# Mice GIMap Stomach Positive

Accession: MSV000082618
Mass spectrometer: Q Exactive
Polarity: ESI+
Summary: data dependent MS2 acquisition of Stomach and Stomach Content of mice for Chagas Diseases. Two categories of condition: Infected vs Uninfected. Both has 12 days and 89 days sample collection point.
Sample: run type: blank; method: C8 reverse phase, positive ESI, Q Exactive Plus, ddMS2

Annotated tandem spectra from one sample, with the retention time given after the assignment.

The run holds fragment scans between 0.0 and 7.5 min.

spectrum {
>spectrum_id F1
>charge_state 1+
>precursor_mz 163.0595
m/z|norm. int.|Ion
53.0388|9|C4H5+
57.0336|11|C3H5O+
59.9406|8|
69.0334|95|C4H5O+
71.0490|19|C4H7O+
73.0282|9|C3H5O2+
78.9968|9|
79.0540|14|
81.0333|19|C5H5O+
81.0696|9|
84.9595|11|
85.0282|20|C4H5O2+
87.0439|11|C4H7O2+
91.0540|10|
93.0696|12|
97.0073|15|
99.0437|50|C5H7O2+
107.0488|9|
107.0852|13|
115.9536|11|
117.0542|100|C5H9O3+
127.0386|9|C6H7O3+
128.9503|30|
133.0074|13|
135.0549|8|
145.0071|16|
145.0492|22|C6H9O4+
163.0605|27|C6H11O5+ (precursor)
}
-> Composition C6H11O5+; not identified further. (p = 1.00). It comes off at 16 s.

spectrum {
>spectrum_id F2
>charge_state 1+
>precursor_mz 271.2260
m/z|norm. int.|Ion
55.0544|39|C4H7+
57.0700|70|C4H9+
67.0542|64|C5H7+
69.0698|75|C5H9+
71.0490|18|C4H7O+
71.0854|24|C5H11+
79.0539|17|C6H7+
81.0696|83|C6H9+
83.0853|43|C6H11+
85.0644|19|C5H9O+
91.0540|21|C7H7+
93.0695|26|C7H9+
95.0852|100|C7H11+
97.1007|35|C7H13+
105.0700|16|C8H9+
107.0853|16|C8H11+
109.1009|60|C8H13+
111.1165|22|C8H15+
119.0852|18|C9H11+
121.1009|21|C9H13+
123.1168|18|C9H15+
133.1009|17|C10H13+
135.1166|18|C10H15+
147.1162|21|C11H15+
217.1944|37|C16H25+
235.2052|32|C16H27O+
253.2157|17|C16H29O2+
271.2281|27|C16H31O3+ (precursor)
}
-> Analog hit: FA 18:2;O | [M+H]+ | delta -26.0157 | -C2H2. (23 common, 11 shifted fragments) So [M+H]+ of C16H30O3. Suggests C2H2 fewer. Treat the relationship as a lead only. It comes off at 31 s.

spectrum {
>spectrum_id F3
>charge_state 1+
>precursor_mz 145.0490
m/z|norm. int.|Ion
53.0388|13|C4H5+
55.0181|10|C3H3O+
55.0543|6|C4H7+
57.0337|13|C3H5O+
62.9292|6|
69.0334|17|C4H5O+
71.0126|2|
71.0490|41|C4H7O+
81.0331|15|C5H5O+
83.0125|6|C4H3O2+
83.0489|5|C5H7O+
85.0282|25|C4H5O2+
87.0075|4|C3H3O3+
89.0596|2|
97.0281|9|C5H5O2+
99.0438|100|C5H7O2+
103.9553|5|
109.0279|5|C6H5O2+
115.0540|2|
117.0695|4|
121.9658|16|
127.0386|24|C6H7O3+
145.0492|23|C6H9O4+ (precursor)
}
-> Composition C6H9O4+; not identified further. (p = 1.00). It comes off at 12 s.

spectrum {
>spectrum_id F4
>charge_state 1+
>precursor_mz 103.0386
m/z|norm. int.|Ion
57.0336|56|C3H5O+
57.0700|2|
61.0285|3|
75.0438|8|C3H7O2+
85.0282|100|C4H5O2+
95.0489|4|
103.0387|79|C4H7O3+ (precursor)
}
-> C4H7O3+; most likely C4H6O3 as [M+H]+. No structure assigned. (p = 0.98). It comes off at 12 s.
Chance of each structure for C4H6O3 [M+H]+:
12% 2-Oxobutyric acid, CCC(=O)C(=O)O
10% 3-hydroxy-2-methoxyprop-2-enal, COC(C=O)=CO
5% Methyl pyruvate, COC(=O)C(C)=O
4% Acetoacetic acid, CC(=O)CC(=O)O
69% other

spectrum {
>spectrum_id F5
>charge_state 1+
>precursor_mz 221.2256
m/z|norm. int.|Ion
55.0543|24|C4H7+
57.0700|26|C4H9+
67.0542|68|C5H7+
69.0698|23|C5H9+
79.0540|21|C6H7+
81.0697|78|C6H9+
83.0853|19|C6H11+
91.0536|20|
93.0698|21|C7H9+
95.0852|100|C7H11+
105.0696|18|
107.0851|11|C8H11+
109.0644|10|
109.1009|43|C8H13+
111.0800|12|
119.0852|21|
121.0644|11|
123.1163|16|C9H15+
133.1006|16|
137.1321|9|C10H17+
147.1159|10|
161.0957|9|
165.0905|9|
175.1471|12|
193.1580|9|
196.0062|15|
203.1793|9|
221.2256|10|C16H29+ (precursor)
}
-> Composition C16H29+; not identified further. (p = 1.00). It comes off at 9 s.

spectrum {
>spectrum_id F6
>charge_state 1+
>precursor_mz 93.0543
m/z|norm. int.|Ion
53.0388|22|
56.9649|9|
57.0336|100|C3H5O+
60.9577|23|
65.0384|5|
70.8820|2|
70.8852|3|
75.0436|4|C3H7O2+
77.0385|4|
81.0140|3|
91.0539|44|
}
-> C3H9O3+; most likely C3H8O3 as [M+H]+. No structure assigned. Class: Organooxygen compounds. (p = 1.00). It comes off at 37 s.
Chance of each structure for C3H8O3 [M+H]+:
62% Glycerol, OCC(O)CO
38% other

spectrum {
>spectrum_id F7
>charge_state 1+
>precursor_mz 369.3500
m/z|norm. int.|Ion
55.0543|13|C4H7+
57.0700|16|C4H9+
67.0541|25|C5H7+
69.0697|19|C5H9+
71.0854|11|C5H11+
79.0540|12|C6H7+
81.0696|47|C6H9+
83.0852|19|C6H11+
91.0539|13|C7H7+
93.0696|22|C7H9+
95.0852|50|C7H11+
97.1009|11|C7H13+
105.0695|25|C8H9+
107.0851|20|C8H11+
109.1008|40|C8H13+
119.0851|21|C9H11+
121.1007|15|C9H13+
123.1164|14|C9H15+
133.1007|19|C10H13+
135.1164|32|C10H15+
147.1163|55|C11H15+
149.1319|13|C11H17+
161.1319|38|C12H17+
175.1474|15|C13H19+
189.1632|8|C14H21+
215.1789|8|C16H23+
243.2100|8|C18H27+
369.3498|100|C27H45+ (precursor)
}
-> Composition C27H45+; not identified further. Class: Steroids and steroid derivatives. (p = 1.00). It comes off at 12 s.

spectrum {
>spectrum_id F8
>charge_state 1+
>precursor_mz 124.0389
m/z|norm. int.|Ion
56.9649|1|
68.0494|1|C4H6N+
78.0336|1|C5H4N+
80.0492|10|C5H6N+
81.0526|2|
96.0441|13|C5H6NO+
96.0803|1|
97.0474|1|
101.0068|1|
110.0120|2|
112.0390|2|
124.0390|100|C6H6NO2+ (precursor)
}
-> Composition C6H6NO2+; not identified further. Class: Pyridines and derivatives. (p = 1.00). It comes off at 25 s.

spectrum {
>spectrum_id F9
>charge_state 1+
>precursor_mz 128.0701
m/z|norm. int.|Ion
53.0387|4|C4H5+
54.0421|7|
55.0179|4|C3H3O+
55.0544|8|C4H7+
56.0212|3|
56.0495|4|C3H6N+
57.0448|44|
58.0652|5|C3H8N+
67.0416|4|
70.0649|6|C4H8N+
80.0491|4|C5H6N+
82.0366|9|
82.0648|84|C5H8N+
83.0488|4|C5H7O+
84.0806|4|C5H10N+
86.0597|27|C4H8NO+
100.0753|24|C5H10NO+
110.0313|28|
110.0597|16|C6H8NO+
111.0437|4|C6H7O2+
128.0700|100|C6H10NO2+ (precursor)
}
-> Composition C6H10NO2+; not identified further. (p = 1.00). It comes off at 42 s.

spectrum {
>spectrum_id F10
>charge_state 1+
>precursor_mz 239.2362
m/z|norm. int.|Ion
55.0544|32|C4H7+
57.0336|9|C3H5O+
57.0700|82|C4H9+
61.0107|14|
63.0065|14|
67.0541|66|C5H7+
69.0697|32|C5H9+
71.0492|8|C4H7O+
71.0854|51|C5H11+
79.0540|16|C6H7+
81.0696|77|C6H9+
83.0489|9|C5H7O+
83.0852|31|C6H11+
85.0644|8|C5H9O+
85.1009|20|C6H13+
89.0594|18|
91.0539|10|
93.0695|11|C7H9+
95.0852|100|C7H11+
97.1010|13|C7H13+
105.0695|9|
107.0852|9|C8H11+
109.1009|39|C8H13+
119.0850|8|
123.1162|15|C9H15+
154.0117|7|
177.0112|14|
179.0066|14|
}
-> Composition C16H31O+; not identified further. (p = 1.00). It comes off at 14 s.
Chance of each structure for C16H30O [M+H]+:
8% hexadec-1-yn-3-ol, C#CC(O)CCCCCCCCCCCCC
4% hexadec-1-en-5-one, C=CCCC(=O)CCCCCCCCCCC
88% other

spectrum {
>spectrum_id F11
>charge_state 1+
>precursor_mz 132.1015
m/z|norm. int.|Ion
58.0652|3|
69.0697|5|C5H9+
71.9291|2|
72.0805|2|
86.0598|3|
86.0961|100|C5H12N+
87.0437|4|
90.9029|12|
97.0076|2|
99.0029|4|
104.0493|3|
107.9501|2|
122.0188|9|
132.1017|4|C6H14NO2+ (precursor)
}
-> C6H14NO2+; most likely C6H13NO2 as [M+H]+. No structure assigned. Class: Carboxylic acids and derivatives. (p = 0.97). It comes off at 13 s.
Chance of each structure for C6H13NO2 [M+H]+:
30% Leucine, CC(C)CC(N)C(=O)O
13% Isoleucine, CCC(C)C(N)C(=O)O
3% Norleucine, CCCCC(N)C(=O)O
54% other

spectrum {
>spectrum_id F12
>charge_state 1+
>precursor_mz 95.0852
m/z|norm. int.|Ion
53.0388|5|C4H5+
55.0544|29|C4H7+
65.0385|5|C5H5+
67.0541|100|C5H7+
91.0539|4|
93.0696|16|
95.0852|90|C7H11+ (precursor)
}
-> Composition C7H11+; not identified further. (p = 1.00). It comes off at 9 s.

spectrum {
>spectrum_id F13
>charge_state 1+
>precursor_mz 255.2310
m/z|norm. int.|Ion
55.0544|83|C4H7+
57.0700|96|C4H9+
67.0541|59|C5H7+
69.0697|100|C5H9+
71.0853|36|C5H11+
79.0540|38|C6H7+
81.0697|77|C6H9+
83.0852|72|C6H11+
85.1011|17|C6H13+
91.0540|18|C7H7+
93.0697|46|C7H9+
95.0852|62|C7H11+
97.0646|30|C6H9O+
97.1009|52|C7H13+
107.0852|37|C8H11+
109.1010|40|C8H13+
111.0437|31|
111.0802|20|C7H11O+
121.1007|41|C9H13+
123.1166|18|C9H15+
125.0958|19|C8H13O+
127.0386|36|
130.1586|46|
135.1165|37|C10H15+
149.1322|35|
219.2096|49|C16H27+
237.2211|31|C16H29O+
255.2331|37|C16H31O2+ (precursor)
}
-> Composition C16H31O2+; not identified further. Class: Fatty Acyls. (p = 1.00). It comes off at 18 s.

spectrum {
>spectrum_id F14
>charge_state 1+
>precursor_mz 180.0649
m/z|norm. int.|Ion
68.0496|3|
69.0333|4|C4H5O+
70.0650|3|
79.0540|10|C6H7+
80.0493|15|C5H6N+
82.0648|4|C5H8N+
84.0806|6|
94.0649|7|C6H8N+
106.0648|27|C7H8N+
108.0440|100|C6H6NO+
109.0279|5|C6H5O2+
110.0596|4|C6H8NO+
112.0752|4|
114.9702|3|
120.0805|11|
121.0645|5|C8H9O+
124.0390|4|
128.9860|9|
134.0596|41|C8H8NO+
134.0958|6|
138.0909|4|
152.0161|11|
152.0701|66|C8H10NO2+
152.1063|5|
156.9803|4|
162.0905|13|
174.9843|5|
180.0643|29|C9H10NO3+ (precursor)
}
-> Composition C9H10NO3+; not identified further. (p = 1.00). It comes off at 42 s.
Chance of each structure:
4% alapyridaine, CC(C(=O)[O-])[n+]1cc(O)ccc1CO as [M+H-H2O]+
4% 2-[2-formyl-5-(hydroxymethyl)pyrrol-1-yl]propanoic acid, CC(C(=O)O)n1c(C=O)ccc1CO as [M+H-H2O]+ (in silico)
3% CC1C(=O)OCc2ccc(C=O)n21 as [M+H]+
89% other

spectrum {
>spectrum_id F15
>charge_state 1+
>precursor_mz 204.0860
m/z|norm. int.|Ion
60.0445|100|C2H6NO+
69.0335|2|
84.0442|12|C4H6NO+
85.0282|8|C4H5O2+
86.0961|2|
96.0442|3|
97.0282|2|
98.0598|2|
99.0440|3|
105.0697|2|
114.0549|2|
117.0549|2|
126.0546|10|C6H8NO2+
138.0546|12|C7H8NO2+
144.0648|5|C6H10NO3+
145.0497|2|
157.9982|2|
163.0173|4|
204.0864|16|C8H14NO5+ (precursor)
}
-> Composition C8H14NO5+; not identified further. (p = 1.00). It comes off at 32 s.

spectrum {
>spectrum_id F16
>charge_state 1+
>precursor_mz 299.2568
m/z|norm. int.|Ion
55.0545|50|C4H7+
57.0336|8|C3H5O+
57.0701|100|C4H9+
67.0542|46|C5H7+
69.0697|46|C5H9+
71.0489|12|C4H7O+
71.0853|53|C5H11+
79.0537|11|C6H7+
81.0697|82|C6H9+
83.0851|47|C6H11+
84.9593|8|
85.1009|25|C6H13+
91.0539|8|C7H7+
93.0696|15|C7H9+
95.0852|77|C7H11+
97.1008|40|C7H13+
105.0697|11|C8H9+
107.0851|9|C8H11+
109.1008|38|C8H13+
119.0853|9|C9H11+
121.1007|10|C9H13+
123.1166|29|C9H15+
141.1272|8|C9H17O+
151.1108|10|C10H15O+
245.2242|13|
263.2365|25|C18H31O+
281.2497|10|
299.2602|15|C18H35O3+ (precursor)
}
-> Composition C18H35O3+; not identified further. Class: Fatty Acyls. (p = 1.00). It comes off at 57 s.

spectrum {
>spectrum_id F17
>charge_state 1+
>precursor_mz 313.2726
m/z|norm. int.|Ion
55.0543|17|C4H7+
57.0336|17|C3H5O+
57.0700|56|C4H9+
67.0541|26|C5H7+
69.0697|16|C5H9+
71.0854|40|C5H11+
79.0542|3|C6H7+
81.0695|30|C6H9+
83.0854|7|C6H11+
85.1009|15|C6H13+
86.0960|4|
91.0043|3|
91.0539|15|C7H7+
95.0852|32|C7H11+
97.1008|6|C7H13+
109.1008|15|C8H13+
121.9828|4|
123.1163|5|C9H15+
140.9411|3|
201.8359|3|
257.2480|6|
277.2145|4|
280.7163|3|
295.2263|12|
296.2707|3|
313.2728|100|C19H37O3+ (precursor)
}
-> Composition C19H37O3+; not identified further. Class: Glycerolipids. (p = 1.00). It comes off at 48 s.
